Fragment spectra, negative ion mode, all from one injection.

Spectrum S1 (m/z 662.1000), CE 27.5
major (over 10%) | 599.1041	109.0295 [C6H5O2-]	125.0245 [C6H5O3-]	153.0194 [C7H5O4-]	207.0296 [C10H7O5-]	234.0170 [C11H6O6-•]	161.0243 [C9H5O3-]	235.0249 [C11H7O6-]	195.0299 [C9H7O5-]
minor (up to 10%) | 193.0144 [C9H5O5-]	192.0063	190.0269	61.9883	206.0224	249.0401 [C12H9O6-]	600.1070	59.0138 [C2H3O2-]	126.0276
Annotation: Best formula C28H25NO18 as [M-H]-; not identified further.

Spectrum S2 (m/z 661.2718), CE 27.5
major (over 10%) | 413.2178 [C21H33O8-]	59.0138 [C2H3O2-]	71.0138 [C3H3O2-]	101.0244 [C4H5O3-]
minor (up to 10%) | 85.0295 [C4H5O2-]	455.2289 [C23H35O9-]	113.0245 [C5H5O3-]	73.0295 [C3H5O2-]	125.0243 [C6H5O3-]	235.1701 [C15H23O2-]	414.2213	89.0243 [C3H5O3-]
Annotation: The ion is C30H45O16-. Confidence 0.99.

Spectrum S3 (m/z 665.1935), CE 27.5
major (over 10%) | 253.0717 [C12H13O6-]	237.0767 [C12H13O5-]	621.2032 [C26H37O17- loss of CO2]	191.0714 [C11H11O3-]	193.0869 [C11H13O3-]	458.1428 [C20H26O12-•]	416.1316 [C18H24O11-•]
minor (up to 10%) | 254.0786	164.0477	163.0764 [C10H11O2-]	152.0479
Annotation: Best formula C27H38O19 as [M-H]-; not identified further.

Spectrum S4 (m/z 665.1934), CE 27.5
major (over 10%) | 240.0638 [C11H12O6-•]	417.1401 [C18H25O11-]	255.0874 [C12H15O6-]	459.1506 [C20H27O12-]	179.0713 [C10H11O3-]	153.0194 [C7H5O4-]	195.0662 [C10H11O4-]	239.0561 [C11H11O6-]	237.0766 [C12H13O5-]	165.0193 [C8H5O4-]
minor (up to 10%) | 223.0615 [C11H11O5-]	125.0246 [C6H5O3-]	222.0534	180.0428	196.0741	139.0036	621.1979	111.0087 [C5H3O3-]
Annotation: Likely formula C27H38O19 ([M-H]-, ion C27H37O19-). Confidence 0.99.

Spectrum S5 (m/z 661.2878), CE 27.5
major (over 10%) | 629.2617 [C34H37N4O8- loss of CH4O]	538.2194 [C28H32N3O8-]	285.1239 [C16H17N2O3-]	553.2463	661.2861 [precursor]	597.2360 [C33H33N4O7- loss of C2H8O2]	351.0984 [C19H15N2O5-]	307.1084 [C18H15N2O3-]	122.0612 [C7H8NO-]	506.1916	239.1183 [C15H15N2O-]	283.1088 [C16H15N2O3-]	213.1039 [C13H13N2O-]	125.0245 [C6H5O3-]	59.0137 [C2H3O2-]	308.1161 [C18H16N2O3-•]	535.2362 [C32H31N4O4-]	241.1343 [C15H17N2O-]
Annotation: Likely formula C35H42N4O9 ([M-H]-, ion C35H41N4O9-). Confidence 0.91.

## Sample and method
Source given for the study: Ardisia japonica
Acquired on: Q Exactive
Title: Reference metabolome of Ardisia japonica, several tissues, redundant spectra removed
